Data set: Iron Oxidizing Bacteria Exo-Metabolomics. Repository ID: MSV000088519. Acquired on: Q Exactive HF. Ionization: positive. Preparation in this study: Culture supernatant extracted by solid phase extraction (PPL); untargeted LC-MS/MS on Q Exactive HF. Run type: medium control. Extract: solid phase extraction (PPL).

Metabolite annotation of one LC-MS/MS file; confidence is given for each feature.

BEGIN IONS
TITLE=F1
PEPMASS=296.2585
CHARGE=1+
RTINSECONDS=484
67.055 21 C5H7+
71.050 19 C4H7O+
72.045 43 C3H6NO+
81.070 34 C6H9+
95.086 36 C7H11+
109.102 17 C8H13+ (C10H21NO2 lost)
121.101 19 C9H13+ (C9H21NO2 lost)
135.117 16 C10H15+ (C8H19NO2 lost)
251.201 18 C16H27O2+ (C2H7N lost)
296.259 100 precursor
END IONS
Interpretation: Ion formula C18H34NO2+; adduct and structure open. (p = 0.99)

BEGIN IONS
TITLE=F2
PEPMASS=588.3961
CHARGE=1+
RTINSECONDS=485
57.071 5 C4H9+
59.050 3
74.097 9
89.060 23 C4H9O2+
101.060 4
133.086 14 C6H13O3+
171.138 100 C10H19O2+
177.112 3
303.330 4
434.672 2
END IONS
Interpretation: Ion C27H58NO12+, likely [M+NH4]+ of C27H54O12; structure open. Class: Glycerolipids. (p = 0.98).
Chance of each structure for C27H54O12 [M+NH4]+: CCCCCCCC(=O)OCCOCCOCCOCCOCC(O)COCCOCCOCCOCCO 0.48; CCCCCCCC(=O)OCCOCCOCCOCCOCCOCCOCCOCCOCC(O)CO 0.08; none of these 0.44

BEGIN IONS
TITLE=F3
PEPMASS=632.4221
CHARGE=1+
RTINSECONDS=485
57.071 5 C4H9+
73.029 4 C3H5O2+
74.097 7
87.044 4 C4H7O2+
89.060 38 C4H9O2+
101.060 5 C5H9O2+
133.086 20 C6H13O3+
145.086 4 C7H13O3+
171.138 100 C10H19O2+
177.112 3
END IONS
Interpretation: Ion C29H62NO13+, likely [M+NH4]+ of C29H58O13; structure open. Class: Glycerolipids. (p = 0.98).
Chance of each structure for C29H58O13 [M+NH4]+: CCCCCCCC(=O)OCCOCCOCCOCCOCCOCC(O)COCCOCCOCCOCCO (in silico) 0.09; CCCCCCCC(=O)OCCOCCOCCOCCOCCOCCOCCOCCOCCOCC(O)CO (in silico) 0.06; none of these 0.85

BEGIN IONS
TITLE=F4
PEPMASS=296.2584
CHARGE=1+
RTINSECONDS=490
57.071 13 C4H9+
67.055 17 C5H7+
71.050 12 C4H7O+
72.045 43 C3H6NO+
81.070 25 C6H9+
95.086 24 C7H11+
97.065 19 C6H9O+ (C12H25NO lost)
109.101 15 C8H13+ (C10H21NO2 lost)
251.201 26 C16H27O2+ (C2H7N lost)
296.259 100 precursor
END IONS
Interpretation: Ion formula C18H34NO2+; adduct and structure open. (p = 0.99)

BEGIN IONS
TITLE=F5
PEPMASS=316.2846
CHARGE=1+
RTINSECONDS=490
69.070 9 C5H9+
72.045 36 C3H6NO+
81.070 7 C6H9+
95.086 9 C7H11+
104.071 8 C4H10NO2+
114.092 9 C6H12NO+
128.107 7 C7H14NO+ (C11H24O2 lost)
280.263 100 C18H34NO+ (2 H2O lost)
298.274 12 C18H36NO2+ (H2O lost)
316.285 21 precursor
END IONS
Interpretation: Ion formula C18H38NO3+; adduct and structure open. (p = 0.99)

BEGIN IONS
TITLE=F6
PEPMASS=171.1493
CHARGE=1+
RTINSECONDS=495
55.055 11 C4H7+ (C5H12N2O lost)
57.071 92 C4H9+ (C5H10N2O lost)
67.055 10 C5H7+ (C4H12N2O lost)
69.071 13 C5H9+ (C4H10N2O lost)
72.045 82 C3H6NO+ (C6H13N lost)
73.029 10
83.086 28 C6H11+ (C3H8N2O lost)
89.071 100 C3H9N2O+ (C6H10 lost)
148.977 13
171.150 61 precursor
END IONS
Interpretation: Ion C9H19N2O+, likely [M+H]+ of C9H18N2O; structure open. (p = 0.94).
Chance of each structure for C9H18N2O [M+H]+: 3-Cyclohexyl-1,1-dimethylurea, CN(C)C(=O)NC1CCCCC1 0.35; none of these 0.65

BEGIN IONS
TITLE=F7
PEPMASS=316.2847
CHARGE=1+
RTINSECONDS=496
69.070 7 C5H9+
72.045 39 C3H6NO+
81.070 7 C6H9+
95.086 8 C7H11+
109.102 5 C8H13+
114.092 10 C6H12NO+
128.107 7 C7H14NO+ (C11H24O2 lost)
142.123 5 C8H16NO+ (C10H22O2 lost)
280.263 100 C18H34NO+ (2 H2O lost)
298.274 11
END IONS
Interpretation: Ion formula C18H38NO3+; adduct and structure open. (p = 0.99)

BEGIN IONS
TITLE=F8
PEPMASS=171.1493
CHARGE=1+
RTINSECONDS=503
55.055 12 C4H7+ (C5H12N2O lost)
57.071 23 C4H9+ (C5H10N2O lost)
69.071 10 C5H9+ (C4H10N2O lost)
72.045 84 C3H6NO+ (C6H13N lost)
83.086 27 C6H11+ (C3H8N2O lost)
89.071 100 C3H9N2O+ (C6H10 lost)
129.952 3
130.966 4
148.977 12
171.149 80 precursor
END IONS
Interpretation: Ion C9H19N2O+, likely [M+H]+ of C9H18N2O; structure open. (p = 0.91).
Chance of each structure for C9H18N2O [M+H]+: 3-Cyclohexyl-1,1-dimethylurea, CN(C)C(=O)NC1CCCCC1 0.49; none of these 0.51

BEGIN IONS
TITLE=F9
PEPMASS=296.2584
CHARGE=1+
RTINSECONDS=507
57.071 16 C4H9+
72.045 27 C3H6NO+
85.102 46 C6H13+
93.070 9 C7H9+
95.086 13 C7H11+
113.096 49 C7H13O+ (C11H21NO lost)
121.101 20 C9H13+ (C9H21NO2 lost)
123.080 10 C8H11O+ (C10H23NO lost)
184.170 16 C11H22NO+ (C7H12O lost)
296.258 100 precursor
END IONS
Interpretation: Ion formula C18H34NO2+; adduct and structure open. (p = 0.92)

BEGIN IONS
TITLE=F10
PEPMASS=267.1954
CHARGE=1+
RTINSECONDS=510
67.055 44 C5H7+
71.050 45 C4H7O+ (C12H20O2 lost)
81.070 75 C6H9+ (C10H18O3 lost)
93.070 55 C7H9+ (C9H18O3 lost)
95.050 100 C6H7O+ (C10H20O2 lost)
95.086 57 C7H11+ (C9H16O3 lost)
97.065 55 C6H9O+ (C10H18O2 lost)
107.086 39 C8H11+ (C8H16O3 lost)
249.185 95 C16H25O2+ (H2O lost)
267.195 60 precursor
END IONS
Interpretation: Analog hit: FA 18:2;O | [M+H]+ | delta -30.0470 | -C2H6. 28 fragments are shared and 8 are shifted. Ion C16H27O3+, neutral C16H26O3. Treat the relationship as a lead only.

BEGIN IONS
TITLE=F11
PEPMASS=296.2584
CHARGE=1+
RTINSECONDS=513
67.055 27 C5H7+
69.070 48 C5H9+
81.070 36 C6H9+
93.070 32 C7H9+
95.086 34 C7H11+
107.086 32 C8H11+ (C10H23NO2 lost)
121.101 48 C9H13+ (C9H21NO2 lost)
135.117 37 C10H15+ (C8H19NO2 lost)
142.123 26
296.259 100 precursor
END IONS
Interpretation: Ion formula C18H34NO2+; adduct and structure open. (p = 1.00)

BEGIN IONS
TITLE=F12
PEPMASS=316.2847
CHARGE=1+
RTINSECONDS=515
69.071 9 C5H9+
72.045 44 C3H6NO+
81.070 9 C6H9+
95.086 10 C7H11+
109.102 7 C8H13+
114.092 8 C6H12NO+
128.107 7 C7H14NO+ (C11H24O2 lost)
217.195 7 C16H25+ (C2H13NO3 lost)
280.264 100 C18H34NO+ (2 H2O lost)
298.274 19
END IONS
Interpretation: Ion formula C18H38NO3+; adduct and structure open. (p = 0.99)

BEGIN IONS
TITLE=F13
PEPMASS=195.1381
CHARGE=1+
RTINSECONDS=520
57.071 95 C4H9+ (C8H10O2 lost)
95.086 35 C7H11+ (C5H8O2 lost)
107.086 23 C8H11+ (C4H8O2 lost)
109.102 100 C8H13+ (C4H6O2 lost)
111.081 64 C7H11O+ (C5H8O lost)
125.096 37 C8H13O+ (C4H6O lost)
139.075 36 C8H11O2+ (C4H8 lost)
149.133 68 C11H17+ (CH2O2 lost)
167.143 61 C11H19O+ (CO lost)
195.137 42 precursor
END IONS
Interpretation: Ion formula C12H19O2+; adduct and structure open. (p = 1.00)

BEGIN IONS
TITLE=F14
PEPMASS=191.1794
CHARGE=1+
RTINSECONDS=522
69.071 10 C5H9+ (C9H14 lost)
83.086 19 C6H11+ (C8H12 lost)
107.086 19 C8H11+ (C6H12 lost)
116.967 11
121.101 30 C9H13+ (C5H10 lost)
135.117 100 C10H15+ (C4H8 lost)
139.982 16
149.133 12 C11H17+ (C3H6 lost)
167.977 21
191.179 32 precursor
END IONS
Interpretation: Ion formula C14H23+; adduct and structure open. (p = 1.00).
Chance of each structure for C14H24O [M+H-H2O]+: CC(C)=CC1(O)C2(C)CCC(C2)C1(C)C 0.08; 2-methyl-4-(2,6,6-trimethylcyclohexen-1-yl)but-3-en-2-ol, CC1=C(C=CC(C)(C)O)C(C)(C)CCC1 0.04; 1,2,3,3,5,6-hexamethylbicyclo[2.2.2]oct-5-en-2-ol, CC1=C(C)C2(C)CCC1C(C)(C)C2(C)O 0.03; none of these 0.85

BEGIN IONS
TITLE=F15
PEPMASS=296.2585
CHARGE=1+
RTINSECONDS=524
57.071 60 C4H9+
67.055 7 C5H7+
72.045 19 C3H6NO+
81.070 8 C6H9+
107.086 7 C8H11+ (C10H23NO2 lost)
109.102 10 C8H13+ (C10H21NO2 lost)
127.112 34 C8H15O+ (C10H19NO lost)
170.154 20 C10H20NO+ (C8H14O lost)
233.190 8 C16H25O+ (C2H9NO lost)
296.259 100 precursor
END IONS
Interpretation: Ion formula C18H34NO2+; adduct and structure open. (p = 0.93)

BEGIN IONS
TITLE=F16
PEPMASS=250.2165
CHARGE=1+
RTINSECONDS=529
93.070 9 C7H9+ (C9H19NO lost)
98.984 46
107.086 16 C8H11+ (C8H17NO lost)
135.117 35 C10H15+ (C6H13NO lost)
138.091 24 C8H12NO+ (C8H16 lost)
152.144 9 C10H18N+ (C6H10O lost)
191.179 15 C14H23+ (C2H5NO lost)
208.206 100 C14H26N+ (C2H2O lost)
218.188 26
250.216 36 precursor
END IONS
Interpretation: Ion formula C16H28NO+; adduct and structure open. (p = 0.99)

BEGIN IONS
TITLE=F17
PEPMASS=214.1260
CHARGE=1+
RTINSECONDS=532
57.071 29 C4H9+ (C7H11NOS lost)
71.086 26 C5H11+ (C6H9NOS lost)
95.086 1
102.001 100 C3H4NOS+ (C8H16 lost)
128.951 3
146.962 3
214.126 29 precursor
END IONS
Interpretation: Ion formula C11H20NOS+; adduct and structure open. (p = 1.00)

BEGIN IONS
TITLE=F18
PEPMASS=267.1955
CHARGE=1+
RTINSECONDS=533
67.055 35 C5H7+
71.086 57 C5H11+ (C11H16O3 lost)
81.071 39 C6H9+ (C10H18O3 lost)
93.070 40 C7H9+ (C9H18O3 lost)
95.086 40 C7H11+ (C9H16O3 lost)
99.081 40 C6H11O+ (C10H16O2 lost)
109.102 34 C8H13+ (C8H14O3 lost)
151.112 100 C10H15O+ (C6H12O2 lost)
249.185 54 C16H25O2+ (H2O lost)
267.197 96 precursor
END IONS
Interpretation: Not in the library, but it fragments like FA 18:3;O offset by -28.0313 = -C2H4. 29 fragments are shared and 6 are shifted. Formula C16H26O3, [M+H]+. Likely change: C2H4 fewer (chain two carbons shorter). The formula is firmer than the structure.

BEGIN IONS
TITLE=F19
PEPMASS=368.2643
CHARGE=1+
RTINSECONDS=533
55.055 3
57.071 5 C4H9+
59.050 31 C3H7O+
74.097 4
87.045 14 C4H7O2+
89.060 3
101.097 6 C6H13O+
103.076 100 C5H11O2+
115.076 49 C6H11O2+
119.070 5 C5H11O3+
END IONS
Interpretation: Ion C17H38NO7+, likely [M+NH4]+ of C17H34O7; structure open. (p = 0.91)

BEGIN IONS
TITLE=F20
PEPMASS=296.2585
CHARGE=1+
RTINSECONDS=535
67.055 27 C5H7+
69.070 16 C5H9+
72.045 68 C3H6NO+
81.070 34 C6H9+
93.070 25 C7H9+
95.086 33 C7H11+
107.086 17 C8H11+ (C10H23NO2 lost)
109.102 18 C8H13+ (C10H21NO2 lost)
121.101 24 C9H13+ (C9H21NO2 lost)
296.258 100 precursor
END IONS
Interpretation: Ion formula C18H34NO2+; adduct and structure open. (p = 0.99)

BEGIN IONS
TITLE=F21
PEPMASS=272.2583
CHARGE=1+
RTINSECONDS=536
57.071 4 C4H9+
58.066 3
69.071 5 C5H9+
72.045 39 C3H6NO+
104.071 3
114.092 8 C6H12NO+ (C10H22O lost)
128.107 6 C7H14NO+ (C9H20O lost)
142.122 5 C8H16NO+ (C8H18O lost)
254.248 100 C16H32NO+ (H2O lost)
272.260 10 precursor
END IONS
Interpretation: Ion formula C16H34NO2+; adduct and structure open. (p = 1.00).
Chance of each structure for C16H33NO2 [M+H]+: 14-hydroxy-N,N-dimethyltetradecanamide, CN(C)C(=O)CCCCCCCCCCCCCO 0.42; CCCCCCCCCCCC(O)CC(=O)N(C)C (in silico) 0.03; CCCCCCCCCCCCC(O)C(=O)N(C)C (in silico) 0.03; none of these 0.52

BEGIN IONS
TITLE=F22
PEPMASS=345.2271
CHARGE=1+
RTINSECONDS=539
69.071 30 C5H9+
83.086 24 C6H11+
97.102 73 C7H13+
107.086 25 C8H11+
125.096 88 C8H13O+
139.112 24 C9H15O+
153.090 24
187.015 29
189.112 100 C9H17O4+ (C9H16O2 lost)
309.298 36
END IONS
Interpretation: Ion C18H33O6+, likely [M+H]+ of C18H32O6; structure open. (p = 0.96).
Chance of each structure for C18H32O6 [M+H]+: O=C(O)CCCCCCCCOC(=O)CCCCCCCC(=O)O (in silico) 0.10; CCCCCCC(CC(=O)O)OC(=O)CCCCCCCC(=O)O (in silico) 0.03; none of these 0.87

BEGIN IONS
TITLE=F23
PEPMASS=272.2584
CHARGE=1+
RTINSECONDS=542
57.071 7 C4H9+
58.066 5
69.070 5 C5H9+
72.045 41 C3H6NO+
104.071 5
114.092 7 C6H12NO+ (C10H22O lost)
128.107 6 C7H14NO+ (C9H20O lost)
254.248 100 C16H32NO+ (H2O lost)
254.279 4
272.258 14 precursor
END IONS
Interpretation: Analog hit: a known compound | CC(C)CNC(=O)CCCCCCCCCO | [M+H]+ | delta +28.0313 | +C2H4. 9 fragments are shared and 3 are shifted. Formula C16H33NO2, [M+H]+. The scaffold is a hypothesis.

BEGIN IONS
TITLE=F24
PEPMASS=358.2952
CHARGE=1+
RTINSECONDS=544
57.070 10 C4H9+
69.071 8 C5H9+
72.045 4 C3H6NO+
74.097 100 C4H12N+
106.087 2
109.102 2
128.107 2
184.170 3
212.165 30 C12H22NO2+ (C8H18O2 lost)
340.285 3
END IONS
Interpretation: Tentative composition C20H40NO4+. Class: Fatty Acyls. (p = 0.80)

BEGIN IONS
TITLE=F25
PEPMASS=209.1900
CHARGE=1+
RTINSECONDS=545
69.071 100 C5H9+ (C9H16O lost)
81.070 41 C6H9+ (C8H16O lost)
83.086 45 C6H11+ (C8H14O lost)
95.086 53 C7H11+ (C7H14O lost)
109.102 39 C8H13+ (C6H12O lost)
121.101 42 C9H13+ (C5H12O lost)
135.117 45 C10H15+ (C4H10O lost)
166.078 33
191.180 52 C14H23+ (H2O lost)
209.190 62 precursor
END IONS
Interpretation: Ion formula C14H25O+; adduct and structure open. Class: Fatty Acyls. (p = 1.00)

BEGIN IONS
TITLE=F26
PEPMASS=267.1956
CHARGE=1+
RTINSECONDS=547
69.070 40 C5H9+ (C11H18O3 lost)
81.070 45 C6H9+ (C10H18O3 lost)
85.102 46 C6H13+ (C10H14O3 lost)
93.070 53 C7H9+ (C9H18O3 lost)
95.086 54 C7H11+ (C9H16O3 lost)
109.101 41 C8H13+ (C8H14O3 lost)
113.096 100 C7H13O+ (C9H14O2 lost)
133.101 43 C10H13+ (C6H14O3 lost)
221.189 61
249.185 45 C16H25O2+ (H2O lost)
END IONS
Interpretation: Ion formula C16H27O3+; adduct and structure open. (p = 1.00)

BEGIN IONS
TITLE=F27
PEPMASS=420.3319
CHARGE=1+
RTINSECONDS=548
74.061 21 C3H8NO+
74.097 100 C4H12N+
88.076 29 C4H10NO+
90.055 34 C3H8NO2+
127.112 21 C8H15O+
158.154 22 C9H20NO+
214.180 29 C12H24NO2+
216.196 52 C12H26NO2+
230.175 30 C12H24NO3+ (C10H22O3 lost)
262.202 31 C13H28NO4+ (C9H18O2 lost)
END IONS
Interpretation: Ion formula C22H46NO6+; adduct and structure open. (p = 0.95)

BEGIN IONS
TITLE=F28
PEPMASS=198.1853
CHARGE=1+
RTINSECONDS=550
55.055 38 C4H7+ (C8H17NO lost)
57.071 31 C4H9+ (C8H15NO lost)
69.071 47 C5H9+ (C7H15NO lost)
81.071 27 C6H9+ (C6H15NO lost)
83.086 89 C6H11+ (C6H13NO lost)
97.102 54 C7H13+ (C5H11NO lost)
100.076 27 C5H10NO+ (C7H14 lost)
163.148 79 C12H19+ (H2O + NH3 lost)
181.159 39 C12H21O+ (NH3 lost)
198.185 100 precursor
END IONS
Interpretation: Ion formula C12H24NO+; adduct and structure open. Class: Fatty Acyls. (p = 1.00)

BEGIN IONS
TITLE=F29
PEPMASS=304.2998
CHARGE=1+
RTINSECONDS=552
57.070 2
58.066 30 C3H8N+
72.045 6
80.050 6 C5H6N+
91.055 80 C7H7+
212.203 1
212.237 35 C14H30N+ (C7H8 lost)
226.894 1
259.169 1
304.300 100 precursor
END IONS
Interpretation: [M]+ of C21H38N: Benzododecinium, CCCCCCCCCCCC[N+](C)(C)Cc1ccccc1, or an isomer much like it. Class: Benzene and substituted derivatives. (p = 0.96).
Chance of each structure for C21H38N [M]+: Benzododecinium, CCCCCCCCCCCC[N+](C)(C)Cc1ccccc1 0.96; none of these 0.04

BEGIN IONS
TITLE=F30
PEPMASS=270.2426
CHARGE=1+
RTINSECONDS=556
57.071 31 C4H9+
67.055 29 C5H7+
69.071 31 C5H9+
81.070 50 C6H9+ (C10H23NO2 lost)
83.086 49 C6H11+ (C10H21NO2 lost)
95.086 83 C7H11+ (C9H21NO2 lost)
97.101 36 C7H13+ (C9H19NO2 lost)
109.102 44 C8H13+ (C8H19NO2 lost)
123.117 27 C9H15+ (C7H17NO2 lost)
270.243 100 precursor
END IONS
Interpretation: Ion formula C16H32NO2+; adduct and structure open. (p = 1.00)

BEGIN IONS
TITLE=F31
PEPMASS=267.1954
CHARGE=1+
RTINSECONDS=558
57.071 75 C4H9+
79.055 78 C6H7+ (C10H20O3 lost)
81.070 100 C6H9+ (C10H18O3 lost)
95.086 50 C7H11+ (C9H16O3 lost)
123.117 62 C9H15+ (C7H12O3 lost)
127.112 49 C8H15O+ (C8H12O2 lost)
147.117 99 C11H15+ (C5H12O3 lost)
165.127 49 C11H17O+ (C5H10O2 lost)
221.190 65 C15H25O+ (CH2O2 lost)
249.185 69 C16H25O2+ (H2O lost)
END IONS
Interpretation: Ion formula C16H27O3+; adduct and structure open. (p = 1.00)

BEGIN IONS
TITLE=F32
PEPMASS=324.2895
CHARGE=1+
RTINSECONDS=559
67.055 27 C5H7+
69.071 19 C5H9+
72.045 46
81.070 50 C6H9+
83.086 19 C6H11+
95.086 69 C7H11+
109.102 31 C8H13+
121.101 18 C9H13+
279.232 25 C18H31O2+ (C2H7N lost)
324.289 100 precursor
END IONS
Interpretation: Ion formula C20H38NO2+; adduct and structure open. Class: Fatty Acyls. (p = 1.00)

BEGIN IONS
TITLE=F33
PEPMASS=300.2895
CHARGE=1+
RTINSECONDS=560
57.071 12 C4H9+
58.066 31 C3H8N+
71.086 8 C5H11+
75.070 1
85.102 4 C6H13+
102.056 1
104.071 36 C4H10NO2+ (C14H28 lost)
216.812 1
300.290 100 precursor
END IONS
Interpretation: Ion formula C18H38NO2+; adduct and structure open. (p = 1.00).
Chance of each structure: laurcetium, CCCCCCCCCCCC[N+](C)(C)CC(=O)OCC as [M]+ 0.06; carboxymethyl-dimethyl-tetradecylazanium, CCCCCCCCCCCCCC[N+](C)(C)CC(=O)O as [M+H]+ 0.04; none of these 0.90

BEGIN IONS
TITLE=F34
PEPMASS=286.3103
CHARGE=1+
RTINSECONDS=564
57.071 48 C4H9+
58.066 11 C3H8N+
62.061 100 C2H8NO+
67.055 9 C5H7+
68.058 4
71.086 41 C5H11+
85.065 4 C5H9O+
85.102 23 C6H13+
113.060 4
286.310 37 precursor
END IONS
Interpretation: Ion C18H40NO+, likely [M+H]+ of C18H39NO; structure open. (p = 0.94).
Chance of each structure for C18H39NO [M+H]+: 2-(hexadecan-2-ylamino)ethanol, CCCCCCCCCCCCCCC(C)NCCO 0.10; none of these 0.90

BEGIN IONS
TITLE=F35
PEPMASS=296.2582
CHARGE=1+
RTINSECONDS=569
57.071 16 C4H9+
67.055 10 C5H7+
71.086 22 C5H11+
72.045 18 C3H6NO+
81.071 16 C6H9+
85.102 10 C6H13+
95.086 17 C7H11+
142.123 60 C8H16NO+ (C10H18O lost)
155.143 12 C10H19O+ (C8H15NO lost)
296.259 100 precursor
END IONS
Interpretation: Ion formula C18H34NO2+; adduct and structure open. (p = 1.00)

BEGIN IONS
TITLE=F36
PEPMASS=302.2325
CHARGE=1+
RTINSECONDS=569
57.071 35 C4H9+
67.055 50 C5H7+
71.086 25 C5H11+
85.065 27 C5H9O+
85.102 18 C6H13+
88.076 100
106.087 53
113.060 46 C6H9O2+ (C10H23NO2 lost)
131.070 19 C6H11O3+ (C10H21NO lost)
241.216 33 C15H29O2+ (CH3NO2 lost)
END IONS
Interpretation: Ion formula C16H32NO4+; adduct and structure open. (p = 0.99)

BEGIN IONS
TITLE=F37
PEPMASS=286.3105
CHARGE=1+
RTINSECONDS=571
57.071 24 C4H9+
58.066 6 C3H8N+
62.061 100 C2H8NO+
67.055 9 C5H7+
68.058 4
71.086 20 C5H11+
85.065 5 C5H9O+
85.102 12 C6H13+
113.060 5
286.310 24 precursor
END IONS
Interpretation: Ion C18H40NO+, likely [M+H]+ of C18H39NO; structure open. (p = 0.93).
Chance of each structure for C18H39NO [M+H]+: 2-(hexadecan-2-ylamino)ethanol, CCCCCCCCCCCCCCC(C)NCCO 0.10; none of these 0.90

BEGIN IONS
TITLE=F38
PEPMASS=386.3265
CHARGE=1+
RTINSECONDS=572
57.071 14 C4H9+
71.086 3
74.097 100 C4H12N+
83.086 2
85.102 2
106.065 2
156.102 4 C8H14NO2+
219.867 3
231.093 2
259.085 2
END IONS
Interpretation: Ion formula C22H44NO4+; adduct and structure open. (p = 0.97)
